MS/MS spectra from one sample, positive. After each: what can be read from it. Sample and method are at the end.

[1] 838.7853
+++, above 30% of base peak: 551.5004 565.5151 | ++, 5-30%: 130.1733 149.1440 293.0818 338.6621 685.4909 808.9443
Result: [M+NH4]+ of TG 49:0, C52H100O6 (rule-based lipid annotation). Only the total of carbons and double bonds is known.
Peaks:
- 565.5151 C36H69O4+
- 551.5004 C35H67O4+

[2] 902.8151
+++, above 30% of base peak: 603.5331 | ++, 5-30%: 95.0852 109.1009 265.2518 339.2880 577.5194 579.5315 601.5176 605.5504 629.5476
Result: Lipid: TG 54:3 (C57H104O6, [M+NH4]+).
Peaks:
- 629.5476 C41H73O4+
- 605.5504 C39H73O4+
- 603.5331 C39H71O4+
- 601.5176 C39H69O4+
- 579.5315 C37H71O4+
- 577.5194 C37H69O4+
- 339.2880 C21H39O3+
- 265.2518 C18H33O+
- 109.1009 C8H13+
- 95.0852 C7H11+

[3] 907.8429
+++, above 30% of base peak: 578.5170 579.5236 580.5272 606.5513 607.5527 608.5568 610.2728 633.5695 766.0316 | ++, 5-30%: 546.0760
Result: Unassigned.

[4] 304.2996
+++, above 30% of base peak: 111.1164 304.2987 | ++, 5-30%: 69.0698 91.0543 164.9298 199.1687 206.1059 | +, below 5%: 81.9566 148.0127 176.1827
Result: Composition C21H38N+; not identified further. (p = 0.97).
Peaks:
- 304.2987 C21H38N+ precursor
- 111.1164 C8H15+
- 91.0543 C7H7+
- 69.0698 C5H9+

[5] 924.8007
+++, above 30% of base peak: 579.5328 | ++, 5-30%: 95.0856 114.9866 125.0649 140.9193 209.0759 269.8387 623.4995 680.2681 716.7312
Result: Ion C59H106NO6+, likely [M+NH4]+ of C59H102O6; structure open. Likely class: Glycerolipids. (p = 0.97).
Peaks:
- 623.4995 C41H67O4+
- 579.5328 C37H71O4+
- 95.0856 C7H11+

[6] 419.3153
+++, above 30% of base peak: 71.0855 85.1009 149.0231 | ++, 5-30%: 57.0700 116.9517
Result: Best formula C26H42O4 as [M+H]+; not identified further.
Peaks:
- 149.0231 C8H5O3+
- 85.1009 C6H13+
- 71.0855 C5H11+
- 57.0700 C4H9+

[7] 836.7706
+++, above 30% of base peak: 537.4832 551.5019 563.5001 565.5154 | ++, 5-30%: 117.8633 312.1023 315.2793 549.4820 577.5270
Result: Level 3: TG 49:1 | C52H98O6 | [M+NH4]+. Only the total of carbons and double bonds is known.
Peaks:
- 565.5154 C36H69O4+
- 563.5001 C36H67O4+
- 551.5019 C35H67O4+
- 537.4832 C34H65O4+

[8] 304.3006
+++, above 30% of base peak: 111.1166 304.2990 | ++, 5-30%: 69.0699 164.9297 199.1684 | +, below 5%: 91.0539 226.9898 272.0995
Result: Composition C21H38N+; not identified further. (p = 0.97).
Peaks:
- 304.2990 C21H38N+ precursor
- 111.1166 C8H15+
- 91.0539 C7H7+
- 69.0699 C5H9+

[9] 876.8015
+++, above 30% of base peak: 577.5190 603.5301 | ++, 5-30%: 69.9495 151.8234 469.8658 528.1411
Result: [M+NH4]+ of TG 52:2, C55H102O6 (rule-based lipid annotation). Only the total of carbons and double bonds is known.
Peaks:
- 603.5301 C39H71O4+
- 577.5190 C37H69O4+

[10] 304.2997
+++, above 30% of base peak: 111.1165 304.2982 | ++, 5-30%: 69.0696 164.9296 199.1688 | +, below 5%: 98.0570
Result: Composition C21H38N+; not identified further. (p = 0.97).
Peaks:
- 304.2982 C21H38N+ precursor
- 111.1165 C8H15+
- 69.0696 C5H9+

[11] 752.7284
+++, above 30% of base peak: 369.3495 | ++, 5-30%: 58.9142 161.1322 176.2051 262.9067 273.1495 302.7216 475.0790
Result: Fragments are those of a cholesteryl ester. Mass fits CE 24:1, C51H90O2, as [M+NH4]+. Double-bond position and branching are not determined.
Peaks:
- 369.3495 C27H45+
- 161.1322 C12H17+

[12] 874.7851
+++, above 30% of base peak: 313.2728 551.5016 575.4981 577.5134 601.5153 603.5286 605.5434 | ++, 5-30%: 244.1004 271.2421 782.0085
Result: Level 3: TG 52:3 | C55H100O6 | [M+NH4]+. Sum composition; the individual chains are not resolved.
Peaks:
- 601.5153 C39H69O4+
- 551.5016 C35H67O4+
- 313.2728 C19H37O3+
- 271.2421 C20H31+

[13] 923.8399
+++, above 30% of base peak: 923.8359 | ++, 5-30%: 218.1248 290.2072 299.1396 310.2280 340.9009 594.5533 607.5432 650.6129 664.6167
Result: Unassigned.

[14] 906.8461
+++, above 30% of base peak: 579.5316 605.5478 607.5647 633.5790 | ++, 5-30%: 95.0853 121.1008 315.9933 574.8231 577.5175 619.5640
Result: triacylglycerol; TG 54:1; C57H108O6; [M+NH4]+.
Peaks:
- 633.5790 C41H77O4+
- 619.5640 C40H75O4+
- 607.5647 C39H75O4+
- 605.5478 C39H73O4+
- 579.5316 C37H71O4+
- 577.5175 C37H69O4+
- 121.1008 C9H13+
- 95.0853 C7H11+

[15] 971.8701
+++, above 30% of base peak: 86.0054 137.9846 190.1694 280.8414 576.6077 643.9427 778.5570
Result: Not annotated.

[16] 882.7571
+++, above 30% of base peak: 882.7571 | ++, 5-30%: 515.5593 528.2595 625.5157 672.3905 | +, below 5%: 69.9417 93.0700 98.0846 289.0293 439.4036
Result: No confident match or formula.

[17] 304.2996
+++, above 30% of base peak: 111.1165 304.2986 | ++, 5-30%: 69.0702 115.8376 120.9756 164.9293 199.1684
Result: Composition C21H38N+; not identified further. (p = 0.97).
Peaks:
- 304.2986 C21H38N+ precursor
- 111.1165 C8H15+
- 69.0702 C5H9+

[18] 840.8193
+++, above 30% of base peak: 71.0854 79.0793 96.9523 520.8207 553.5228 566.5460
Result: No annotation.

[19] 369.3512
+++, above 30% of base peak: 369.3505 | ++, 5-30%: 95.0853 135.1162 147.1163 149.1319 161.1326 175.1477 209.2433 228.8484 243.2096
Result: Composition C27H45+; not identified further. Likely class: Steroids and steroid derivatives. (p = 1.00).
Peaks:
- 369.3505 C27H45+ precursor
- 243.2096 C18H27+
- 175.1477 C13H19+
- 161.1326 C12H17+
- 149.1319 C11H17+
- 147.1163 C11H15+
- 135.1162 C10H15+
- 95.0853 C7H11+

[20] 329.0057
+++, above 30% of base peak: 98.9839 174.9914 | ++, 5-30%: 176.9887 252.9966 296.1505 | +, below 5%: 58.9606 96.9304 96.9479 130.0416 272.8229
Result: No annotation.

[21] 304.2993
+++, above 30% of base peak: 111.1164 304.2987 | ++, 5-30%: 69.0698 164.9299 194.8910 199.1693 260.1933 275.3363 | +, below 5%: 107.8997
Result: Composition C21H38N+; not identified further. (p = 0.97).
Peaks:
- 304.2987 C21H38N+ precursor
- 111.1164 C8H15+
- 69.0698 C5H9+

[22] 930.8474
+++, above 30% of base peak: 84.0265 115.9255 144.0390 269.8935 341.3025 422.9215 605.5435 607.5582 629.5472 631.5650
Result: Level 3: TG 56:3 | C59H108O6 | [M+NH4]+.
Peaks:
- 631.5650 C41H75O4+
- 629.5472 C41H73O4+
- 341.3025 C21H41O3+

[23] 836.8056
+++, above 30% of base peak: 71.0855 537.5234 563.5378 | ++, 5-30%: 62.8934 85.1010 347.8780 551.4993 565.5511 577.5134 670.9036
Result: Ion formula probably C53H106NO5+.
Peaks:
- 565.5511 C37H73O3+
- 563.5378 C37H71O3+
- 551.4993 C35H67O4+
- 537.5234 C35H69O3+
- 85.1010 C6H13+
- 71.0855 C5H11+

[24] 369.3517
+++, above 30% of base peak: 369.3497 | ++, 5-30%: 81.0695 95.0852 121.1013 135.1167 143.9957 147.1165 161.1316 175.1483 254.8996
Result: Composition C27H45+; not identified further. (p = 0.97).
Peaks:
- 369.3497 C27H45+ precursor
- 175.1483 C13H19+
- 161.1316 C12H17+
- 147.1165 C11H15+
- 135.1167 C10H15+
- 121.1013 C9H13+
- 95.0852 C7H11+
- 81.0695 C6H9+

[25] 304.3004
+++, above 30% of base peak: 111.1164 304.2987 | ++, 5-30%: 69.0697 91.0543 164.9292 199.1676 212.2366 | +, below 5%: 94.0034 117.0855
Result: Composition C21H38N+; not identified further. (p = 0.97).
Peaks:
- 304.2987 C21H38N+ precursor
- 212.2366 C14H30N+ (loss of C7H8)
- 111.1164 C8H15+
- 91.0543 C7H7+
- 69.0697 C5H9+

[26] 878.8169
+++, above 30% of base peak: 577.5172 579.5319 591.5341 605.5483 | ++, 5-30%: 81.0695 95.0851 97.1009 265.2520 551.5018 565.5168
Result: Lipid: TG 52:1 (C55H104O6, [M+NH4]+). Only the total of carbons and double bonds is known.
Peaks:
- 605.5483 C39H73O4+
- 591.5341 C38H71O4+
- 579.5319 C37H71O4+
- 577.5172 C37H69O4+
- 565.5168 C36H69O4+
- 551.5018 C35H67O4+
- 265.2520 C18H33O+
- 97.1009 C7H13+
- 95.0851 C7H11+
- 81.0695 C6H9+

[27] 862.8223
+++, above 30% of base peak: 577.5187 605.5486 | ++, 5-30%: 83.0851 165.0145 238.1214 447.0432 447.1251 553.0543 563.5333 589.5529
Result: Ion C55H108NO5+, likely [M+NH4]+ of C55H104O5; structure open. (p = 0.93).
Peaks:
- 605.5486 C39H73O4+
- 589.5529 C39H73O3+
- 577.5187 C37H69O4+
- 83.0851 C6H11+

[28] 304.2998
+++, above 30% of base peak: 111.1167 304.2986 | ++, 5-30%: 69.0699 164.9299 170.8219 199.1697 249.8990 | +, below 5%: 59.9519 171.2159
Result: Composition C21H38N+; not identified further. (p = 0.97).
Peaks:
- 304.2986 C21H38N+ precursor
- 111.1167 C8H15+
- 69.0699 C5H9+

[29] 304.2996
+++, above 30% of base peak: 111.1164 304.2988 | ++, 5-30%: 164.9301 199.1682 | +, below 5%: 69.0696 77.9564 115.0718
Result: Composition C21H38N+; not identified further. (p = 0.97).
Peaks:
- 304.2988 C21H38N+ precursor
- 111.1164 C8H15+
- 69.0696 C5H9+

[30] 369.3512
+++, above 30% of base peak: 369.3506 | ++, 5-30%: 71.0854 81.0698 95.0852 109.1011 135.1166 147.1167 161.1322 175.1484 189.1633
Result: Composition C27H45+; not identified further. Likely class: Steroids and steroid derivatives. (p = 1.00).
Peaks:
- 369.3506 C27H45+ precursor
- 189.1633 C14H21+
- 175.1484 C13H19+
- 161.1322 C12H17+
- 147.1167 C11H15+
- 135.1166 C10H15+
- 109.1011 C8H13+
- 95.0852 C7H11+
- 81.0698 C6H9+
- 71.0854 C5H11+

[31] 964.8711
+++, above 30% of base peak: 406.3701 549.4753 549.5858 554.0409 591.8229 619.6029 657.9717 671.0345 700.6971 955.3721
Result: Unknown.

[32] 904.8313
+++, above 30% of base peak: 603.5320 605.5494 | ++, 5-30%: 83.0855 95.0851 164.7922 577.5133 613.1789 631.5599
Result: Lipid: TG 54:2 (C57H106O6, [M+NH4]+).
Peaks:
- 605.5494 C39H73O4+
- 603.5320 C39H71O4+
- 95.0851 C7H11+
- 83.0855 C6H11+

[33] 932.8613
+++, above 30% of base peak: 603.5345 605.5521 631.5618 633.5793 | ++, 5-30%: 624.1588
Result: triacylglycerol; TG 56:2; C59H110O6; [M+NH4]+. Sum composition; the individual chains are not resolved.
Peaks:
- 633.5793 C41H77O4+
- 631.5618 C41H75O4+
- 603.5345 C39H71O4+

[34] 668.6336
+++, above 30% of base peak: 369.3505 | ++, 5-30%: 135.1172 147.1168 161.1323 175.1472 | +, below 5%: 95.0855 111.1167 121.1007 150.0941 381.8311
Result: [M+NH4]+ of CE 18:1, C45H78O2 (rule-based lipid annotation). Double-bond position and branching are not determined.
Peaks:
- 369.3505 C27H45+
- 175.1472 C13H19+
- 161.1323 C12H17+
- 147.1168 C11H15+
- 135.1172 C10H15+
- 121.1007 C9H13+
- 111.1167 C8H15+
- 95.0855 C7H11+

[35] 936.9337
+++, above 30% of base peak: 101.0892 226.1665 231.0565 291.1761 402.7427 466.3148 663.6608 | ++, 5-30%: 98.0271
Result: No annotation.

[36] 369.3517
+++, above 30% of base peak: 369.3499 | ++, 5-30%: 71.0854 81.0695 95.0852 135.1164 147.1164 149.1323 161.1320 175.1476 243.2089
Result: Composition C27H45+; not identified further. (p = 1.00).
Peaks:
- 369.3499 C27H45+ precursor
- 243.2089 C18H27+
- 175.1476 C13H19+
- 161.1320 C12H17+
- 149.1323 C11H17+
- 147.1164 C11H15+
- 135.1164 C10H15+
- 95.0852 C7H11+
- 81.0695 C6H9+
- 71.0854 C5H11+

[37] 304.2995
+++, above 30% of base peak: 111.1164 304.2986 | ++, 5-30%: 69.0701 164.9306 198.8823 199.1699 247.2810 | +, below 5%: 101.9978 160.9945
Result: Composition C21H38N+; not identified further. (p = 0.97).
Peaks:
- 304.2986 C21H38N+ precursor
- 111.1164 C8H15+
- 69.0701 C5H9+

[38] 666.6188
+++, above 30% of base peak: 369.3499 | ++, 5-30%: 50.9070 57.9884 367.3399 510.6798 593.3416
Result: Lipid: CE 18:2 (C45H76O2, [M+NH4]+).
Peaks:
- 369.3499 C27H45+

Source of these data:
Sample origin: Homo sapiens
Acquired on: Thermo Q Exactive Orbitrap
Sample metadata: extract: butanol-methanol 1:1; strain: CWR22res; material: prostate cancer cells; genotype: empty vector control; chromatography: Reversed phase; Acquity CSH C18 (100 x 2.1mm, 1.7um); condition: CWR22res_EV
Study: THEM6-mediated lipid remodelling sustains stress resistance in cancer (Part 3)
